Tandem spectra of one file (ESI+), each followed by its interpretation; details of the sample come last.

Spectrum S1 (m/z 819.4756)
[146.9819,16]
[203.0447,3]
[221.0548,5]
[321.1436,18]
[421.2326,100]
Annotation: The ion is C36H78NaO14P2+. Likely class: Organic phosphoric acids and derivatives. (p = 0.99). Eluted at 10.4 min.
Peak formulas, by exact mass: 421.2326 = C18H39NaO7P+; 321.1436 = C12H27NaO6P+; 221.0548 = C6H15NaO5P+

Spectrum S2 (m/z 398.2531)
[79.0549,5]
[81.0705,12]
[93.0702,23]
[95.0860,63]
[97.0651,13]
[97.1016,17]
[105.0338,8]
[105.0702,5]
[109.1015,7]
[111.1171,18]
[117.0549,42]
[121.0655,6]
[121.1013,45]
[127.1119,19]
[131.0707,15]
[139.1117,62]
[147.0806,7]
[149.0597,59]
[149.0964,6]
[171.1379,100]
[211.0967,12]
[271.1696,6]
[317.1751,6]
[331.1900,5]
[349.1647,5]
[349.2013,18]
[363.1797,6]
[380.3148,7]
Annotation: Likely formula C21H32O6 ([M+NH4]+, ion C21H36NO6+). Likely class: Benzene and substituted derivatives. (p = 0.94). Eluted at 10.5 min.
Peak formulas, by exact mass: 349.2013 = C20H29O5+ (CH7NO lost); 317.1751 = C19H25O4+ (C2H11NO2 lost); 271.1696 = C18H23O2+; 211.0967 = C11H15O4+; 171.1379 = C10H19O2+; 149.0964 = C10H13O+; 149.0597 = C9H9O2+; 147.0806 = C10H11O+; 139.1117 = C9H15O+; 131.0707 = C6H11O3+; 127.1119 = C8H15O+; 121.1013 = C9H13+; 121.0655 = C8H9O+; 117.0549 = C5H9O3+; 111.1171 = C8H15+; 109.1015 = C8H13+; 105.0702 = C8H9+; 105.0338 = C7H5O+; 97.1016 = C7H13+; 97.0651 = C6H9O+; 95.0860 = C7H11+; 93.0702 = C7H9+; 81.0705 = C6H9+; 79.0549 = C6H7+

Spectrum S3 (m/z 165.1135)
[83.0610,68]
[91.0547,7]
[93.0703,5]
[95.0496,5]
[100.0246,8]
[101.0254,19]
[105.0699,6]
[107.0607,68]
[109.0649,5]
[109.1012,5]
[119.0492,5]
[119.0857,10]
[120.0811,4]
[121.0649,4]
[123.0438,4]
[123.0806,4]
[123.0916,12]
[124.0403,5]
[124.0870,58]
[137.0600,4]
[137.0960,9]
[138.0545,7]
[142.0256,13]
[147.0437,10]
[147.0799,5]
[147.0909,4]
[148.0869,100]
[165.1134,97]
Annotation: The ion is C8H13N4+. (p = 1.00). Eluted at 13.1 min.
Peak formulas, by exact mass: 165.1134 = C8H13N4+ (precursor); 148.0869 = C8H10N3+ (NH3 lost); 124.0870 = C6H10N3+ (C2H3N lost); 123.0916 = C7H11N2+ (CH2N2 lost); 107.0607 = C6H7N2+ (C2H6N2 lost); 83.0610 = C4H7N2+ (C4H6N2 lost)

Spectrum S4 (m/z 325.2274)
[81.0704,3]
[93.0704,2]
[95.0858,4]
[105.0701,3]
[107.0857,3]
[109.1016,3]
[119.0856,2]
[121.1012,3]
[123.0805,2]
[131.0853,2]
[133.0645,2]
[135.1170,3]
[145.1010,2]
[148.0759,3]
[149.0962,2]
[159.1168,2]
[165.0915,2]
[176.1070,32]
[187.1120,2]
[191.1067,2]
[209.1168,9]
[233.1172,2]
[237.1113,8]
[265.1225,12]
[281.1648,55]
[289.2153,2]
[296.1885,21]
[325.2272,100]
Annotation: The ion is C21H29N2O+. Likely class: Benzene and substituted derivatives. (p = 1.00). Eluted at 10.4 min.
Peak formulas, by exact mass: 325.2272 = C21H29N2O+ (precursor); 296.1885 = C19H24N2O+•; 281.1648 = C18H21N2O+ (C3H8 lost); 187.1120 = C13H15O+; 176.1070 = C11H14NO+; 149.0962 = C10H13O+; 148.0759 = C9H10NO+; 135.1170 = C10H15+; 123.0805 = C8H11O+; 121.1012 = C9H13+; 119.0856 = C9H11+; 109.1016 = C8H13+; 107.0857 = C8H11+; 105.0701 = C8H9+; 95.0858 = C7H11+; 93.0704 = C7H9+; 81.0704 = C6H9+

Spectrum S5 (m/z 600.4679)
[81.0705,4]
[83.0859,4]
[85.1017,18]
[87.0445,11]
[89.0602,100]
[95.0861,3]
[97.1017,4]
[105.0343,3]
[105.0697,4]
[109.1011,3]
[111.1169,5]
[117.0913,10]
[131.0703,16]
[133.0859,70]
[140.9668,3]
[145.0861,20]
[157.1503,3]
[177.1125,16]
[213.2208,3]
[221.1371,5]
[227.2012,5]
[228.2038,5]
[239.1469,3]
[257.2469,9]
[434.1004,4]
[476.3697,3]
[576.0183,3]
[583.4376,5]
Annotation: Likely formula C30H62O10 ([M+NH4]+, ion C30H66NO10+). Likely class: Organooxygen compounds. (p = 0.94). Eluted at 10.8 min.
Peak formulas, by exact mass: 227.2012 = C14H27O2+; 177.1125 = C8H17O4+; 145.0861 = C7H13O3+; 133.0859 = C6H13O3+; 131.0703 = C6H11O3+; 117.0913 = C6H13O2+; 111.1169 = C8H15+; 105.0697 = C8H9+; 97.1017 = C7H13+; 89.0602 = C4H9O2+; 87.0445 = C4H7O2+; 85.1017 = C6H13+; 83.0859 = C6H11+
Candidates for C30H62O10 [M+NH4]+, with the chance of each: 0.51 CCCCCCCCCCOCC(C)OCC(C)OCCOCCOCCOCCOCCOCCOCCO; 0.03 Polidocanol, CCCCCCCCCCCCOCCOCCOCCOCCOCCOCCOCCOCCOCCO; 0.46 none of these

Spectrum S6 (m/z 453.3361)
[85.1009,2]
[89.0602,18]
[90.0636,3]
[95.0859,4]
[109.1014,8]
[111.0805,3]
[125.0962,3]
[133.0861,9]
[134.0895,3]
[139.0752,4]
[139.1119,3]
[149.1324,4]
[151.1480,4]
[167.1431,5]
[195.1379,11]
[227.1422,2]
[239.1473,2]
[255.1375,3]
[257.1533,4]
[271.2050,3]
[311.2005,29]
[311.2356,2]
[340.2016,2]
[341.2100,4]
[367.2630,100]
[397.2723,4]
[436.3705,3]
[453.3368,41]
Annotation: The ion is C30H45O3+. (p = 0.97). Eluted at 11.2 min.
Peak formulas, by exact mass: 453.3368 = C30H45O3+ (precursor); 367.2630 = C25H35O2+ (C5H10O lost); 311.2005 = C21H27O2+; 195.1379 = C12H19O2+; 167.1431 = C11H19O+; 151.1480 = C11H19+; 149.1324 = C11H17+; 109.1014 = C8H13+; 95.0859 = C7H11+

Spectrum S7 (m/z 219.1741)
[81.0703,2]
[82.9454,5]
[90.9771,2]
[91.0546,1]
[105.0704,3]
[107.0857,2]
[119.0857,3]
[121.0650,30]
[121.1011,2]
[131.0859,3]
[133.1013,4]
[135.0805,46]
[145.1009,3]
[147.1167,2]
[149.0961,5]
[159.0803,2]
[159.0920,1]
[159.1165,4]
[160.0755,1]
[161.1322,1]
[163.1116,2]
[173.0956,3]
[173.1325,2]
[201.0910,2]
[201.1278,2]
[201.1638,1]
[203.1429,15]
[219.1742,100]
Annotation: The ion is C15H23O+. (p = 1.00). Eluted at 10.5 min.
Peak formulas, by exact mass: 219.1742 = C15H23O+ (precursor); 203.1429 = C14H19O+ (CH4 lost); 173.1325 = C13H17+ (C2H6O lost); 159.1165 = C12H15+ (C3H8O lost); 149.0961 = C10H13O+ (C5H10 lost); 145.1009 = C11H13+ (C4H10O lost); 135.0805 = C9H11O+ (C6H12 lost); 133.1013 = C10H13+ (C5H10O lost); 131.0859 = C10H11+ (C5H12O lost); 121.1011 = C9H13+ (C6H10O lost); 121.0650 = C8H9O+ (C7H14 lost); 119.0857 = C9H11+; 107.0857 = C8H11+; 105.0704 = C8H9+; 81.0703 = C6H9+

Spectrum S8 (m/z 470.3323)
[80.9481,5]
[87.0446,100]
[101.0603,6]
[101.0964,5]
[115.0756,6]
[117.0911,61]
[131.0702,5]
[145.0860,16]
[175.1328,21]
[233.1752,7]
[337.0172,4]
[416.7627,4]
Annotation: Likely formula C22H44O9 ([M+NH4]+, ion C22H48NO9+). (p = 0.96). Eluted at 8.4 min.
Peak formulas, by exact mass: 233.1752 = C12H25O4+; 175.1328 = C9H19O3+; 145.0860 = C7H13O3+; 131.0702 = C6H11O3+; 117.0911 = C6H13O2+; 115.0756 = C6H11O2+; 101.0964 = C6H13O+; 101.0603 = C5H9O2+; 87.0446 = C4H7O2+

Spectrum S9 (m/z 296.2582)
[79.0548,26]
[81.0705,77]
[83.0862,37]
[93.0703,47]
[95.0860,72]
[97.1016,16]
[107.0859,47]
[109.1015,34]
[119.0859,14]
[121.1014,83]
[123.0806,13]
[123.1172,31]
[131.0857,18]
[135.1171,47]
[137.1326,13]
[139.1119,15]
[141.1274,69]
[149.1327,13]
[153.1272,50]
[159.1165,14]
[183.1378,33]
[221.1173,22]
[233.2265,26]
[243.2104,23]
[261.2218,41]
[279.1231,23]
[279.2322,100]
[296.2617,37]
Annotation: The ion is C18H34NO2+. (p = 1.00). Eluted at 10.4 min.
Peak formulas, by exact mass: 296.2617 = C18H34NO2+ (precursor); 279.2322 = C18H31O2+ (NH3 lost); 261.2218 = C18H29O+ (H2O + NH3 lost); 233.2265 = C17H29+ (CH5NO2 lost); 183.1378 = C11H19O2+; 159.1165 = C12H15+; 153.1272 = C10H17O+; 149.1327 = C11H17+; 141.1274 = C9H17O+; 139.1119 = C9H15O+; 137.1326 = C10H17+; 135.1171 = C10H15+; 131.0857 = C10H11+; 123.1172 = C9H15+; 123.0806 = C8H11O+; 121.1014 = C9H13+; 119.0859 = C9H11+; 109.1015 = C8H13+; 107.0859 = C8H11+; 97.1016 = C7H13+; 95.0860 = C7H11+; 93.0703 = C7H9+; 83.0862 = C6H11+; 81.0705 = C6H9+; 79.0548 = C6H7+

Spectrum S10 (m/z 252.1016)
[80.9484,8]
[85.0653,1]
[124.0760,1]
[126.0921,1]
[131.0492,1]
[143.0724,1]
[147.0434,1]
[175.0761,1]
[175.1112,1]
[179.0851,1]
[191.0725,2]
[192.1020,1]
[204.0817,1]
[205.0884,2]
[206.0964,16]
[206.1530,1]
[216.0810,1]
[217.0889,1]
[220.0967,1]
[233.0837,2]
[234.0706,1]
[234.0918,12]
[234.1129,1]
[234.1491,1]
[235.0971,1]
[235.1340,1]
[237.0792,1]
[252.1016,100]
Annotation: Likely formula C16H13NO2 ([M+H]+, ion C16H14NO2+). (p = 0.94). Eluted at 9.3 min.
Peak formulas, by exact mass: 252.1016 = C16H14NO2+ (precursor); 234.0918 = C16H12NO+ (H2O lost); 233.0837 = C16H11NO+•; 216.0810 = C16H10N+ (2 H2O lost); 206.0964 = C15H12N+ (CH2O2 lost); 205.0884 = C15H11N+•; 204.0817 = C15H10N+ (CH4O2 lost); 179.0851 = C14H11+ (C2H3NO2 lost); 175.0761 = C11H11O2+ (C5H3N lost); 131.0492 = C9H7O+

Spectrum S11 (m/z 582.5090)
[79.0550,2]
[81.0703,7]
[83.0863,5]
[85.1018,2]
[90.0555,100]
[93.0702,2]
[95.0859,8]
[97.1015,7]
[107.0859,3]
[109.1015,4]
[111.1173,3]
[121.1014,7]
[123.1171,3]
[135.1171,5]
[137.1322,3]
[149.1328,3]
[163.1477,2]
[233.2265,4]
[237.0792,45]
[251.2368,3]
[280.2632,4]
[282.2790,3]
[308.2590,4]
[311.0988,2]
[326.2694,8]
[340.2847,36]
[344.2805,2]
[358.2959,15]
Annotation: Likely formula C35H67NO5 ([M+H]+, ion C35H68NO5+). Likely class: Carboxylic acids and derivatives. (p = 0.96). Eluted at 12.6 min.
Peak formulas, by exact mass: 358.2959 = C20H40NO4+; 340.2847 = C20H38NO3+; 326.2694 = C19H36NO3+; 308.2590 = C19H34NO2+; 233.2265 = C17H29+; 135.1171 = C10H15+; 121.1014 = C9H13+; 109.1015 = C8H13+; 97.1015 = C7H13+; 95.0859 = C7H11+; 90.0555 = C3H8NO2+; 83.0863 = C6H11+; 81.0703 = C6H9+
Candidates for C35H67NO5 [M+H]+, with the chance of each: 0.20 COC(=O)CNC(=O)CC(CCCCCCCCCCCC(C)C)OC(=O)CCCCCCCCCCCC(C)C (in silico); 0.80 none of these

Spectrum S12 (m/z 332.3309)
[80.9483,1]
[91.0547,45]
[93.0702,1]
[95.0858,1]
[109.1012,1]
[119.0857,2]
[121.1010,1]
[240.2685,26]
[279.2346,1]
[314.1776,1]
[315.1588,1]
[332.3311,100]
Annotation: The ion is C23H42N+. Likely class: Benzene and substituted derivatives. (p = 1.00). Eluted at 10.7 min.
Peak formulas, by exact mass: 332.3311 = C23H42N+ (precursor); 240.2685 = C16H34N+ (C7H8 lost); 91.0547 = C7H7+

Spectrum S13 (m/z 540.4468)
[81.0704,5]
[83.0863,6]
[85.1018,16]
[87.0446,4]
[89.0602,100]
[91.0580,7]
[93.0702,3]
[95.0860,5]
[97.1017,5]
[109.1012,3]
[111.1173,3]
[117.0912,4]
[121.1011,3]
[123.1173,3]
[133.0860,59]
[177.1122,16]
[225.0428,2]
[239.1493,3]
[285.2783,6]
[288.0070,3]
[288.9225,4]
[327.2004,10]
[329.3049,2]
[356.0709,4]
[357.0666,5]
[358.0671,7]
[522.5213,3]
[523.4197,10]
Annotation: Likely formula C28H58O8 ([M+NH4]+, ion C28H62NO8+). Likely class: Organooxygen compounds. (p = 0.95). Eluted at 11.2 min.
Peak formulas, by exact mass: 117.0912 = C6H13O2+; 97.1017 = C7H13+; 95.0860 = C7H11+; 87.0446 = C4H7O2+; 85.1018 = C6H13+; 83.0863 = C6H11+; 81.0704 = C6H9+
Candidates for C28H58O8 [M+NH4]+, with the chance of each: 0.52 CCCCCCCCCCCCCCOCCOCCOCCOCCOCCOCCOCCO; 0.48 none of these

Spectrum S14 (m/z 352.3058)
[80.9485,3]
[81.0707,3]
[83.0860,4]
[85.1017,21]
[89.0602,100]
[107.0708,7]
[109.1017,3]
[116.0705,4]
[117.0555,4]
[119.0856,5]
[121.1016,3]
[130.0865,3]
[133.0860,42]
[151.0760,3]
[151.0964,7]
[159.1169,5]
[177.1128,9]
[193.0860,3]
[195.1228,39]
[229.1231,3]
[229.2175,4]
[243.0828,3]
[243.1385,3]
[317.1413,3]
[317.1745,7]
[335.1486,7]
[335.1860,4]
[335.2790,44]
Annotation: Likely formula C18H38O5 ([M+NH4]+, ion C18H42NO5+). Likely class: Organooxygen compounds. (p = 0.95). Eluted at 10.3 min.
Peak formulas, by exact mass: 195.1228 = C8H19O5+; 159.1169 = C12H15+; 151.0964 = C6H15O4+; 119.0856 = C9H11+; 117.0555 = C5H9O3+; 107.0708 = C4H11O3+; 85.1017 = C6H13+
Candidates for C18H38O5 [M+NH4]+, with the chance of each: 0.37 2-[2-[2-(2-decoxyethoxy)ethoxy]ethoxy]ethanol, CCCCCCCCCCOCCOCCOCCOCCO; 0.05 2-[2-[2-[2-(8-methylnonoxy)ethoxy]ethoxy]ethoxy]ethanol, CC(C)CCCCCCCOCCOCCOCCOCCO; 0.58 none of these

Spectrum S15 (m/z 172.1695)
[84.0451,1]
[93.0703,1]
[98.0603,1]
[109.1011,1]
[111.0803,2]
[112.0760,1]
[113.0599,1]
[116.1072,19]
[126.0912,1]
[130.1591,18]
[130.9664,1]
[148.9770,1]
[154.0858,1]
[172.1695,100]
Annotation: Likely formula C10H21NO ([M+H]+, ion C10H22NO+). Likely class: Carboxylic acids and derivatives. (p = 0.97). Eluted at 8.2 min.
Peak formulas, by exact mass: 172.1695 = C10H22NO+ (precursor); 130.1591 = C8H20N+ (C2H2O lost); 116.1072 = C6H14NO+ (C4H8 lost)
Candidates for C10H21NO [M+H]+, with the chance of each: 0.17 N,N-Dibutylacetamide, CCCCN(CCCC)C(C)=O; 0.83 none of these

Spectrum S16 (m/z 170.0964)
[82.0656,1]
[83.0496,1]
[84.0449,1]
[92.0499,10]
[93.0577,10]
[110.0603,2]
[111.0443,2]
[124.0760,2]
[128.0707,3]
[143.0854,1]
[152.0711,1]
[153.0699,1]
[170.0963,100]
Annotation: The ion is C12H12N+. Likely class: Benzene and substituted derivatives. (p = 1.00). Eluted at 9.8 min.
Peak formulas, by exact mass: 170.0963 = C12H12N+ (precursor); 153.0699 = C12H9+ (NH3 lost); 143.0854 = C11H11+ (HCN lost); 93.0577 = C6H7N+•; 92.0499 = C6H6N+ (C6H6 lost); 82.0656 = C5H8N+ (C7H4 lost)

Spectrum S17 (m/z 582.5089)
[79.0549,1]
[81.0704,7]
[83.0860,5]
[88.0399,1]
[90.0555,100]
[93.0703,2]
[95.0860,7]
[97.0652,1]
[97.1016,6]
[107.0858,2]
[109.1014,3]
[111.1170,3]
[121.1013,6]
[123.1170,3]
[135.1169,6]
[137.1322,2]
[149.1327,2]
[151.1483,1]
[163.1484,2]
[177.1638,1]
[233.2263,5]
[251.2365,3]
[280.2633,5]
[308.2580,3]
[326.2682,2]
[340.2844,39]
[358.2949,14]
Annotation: Likely formula C35H67NO5 ([M+H]+, ion C35H68NO5+). Likely class: Carboxylic acids and derivatives. (p = 0.99). Eluted at 12.1 min.
Peak formulas, by exact mass: 233.2263 = C17H29+; 135.1169 = C10H15+; 121.1013 = C9H13+; 97.1016 = C7H13+; 95.0860 = C7H11+; 90.0555 = C3H8NO2+; 83.0860 = C6H11+; 81.0704 = C6H9+
Candidates for C35H67NO5 [M+H]+, with the chance of each: 0.20 COC(=O)CNC(=O)CC(CCCCCCCCCCCC(C)C)OC(=O)CCCCCCCCCCCC(C)C (in silico); 0.80 none of these

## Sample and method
Source given for the study: environmental samples
Mass spectrometer: Q Exactive
Preparation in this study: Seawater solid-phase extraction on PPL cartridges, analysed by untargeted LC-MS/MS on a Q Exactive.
Material: coastal sea water DOM
Extract: PPL solid-phase extraction
Study: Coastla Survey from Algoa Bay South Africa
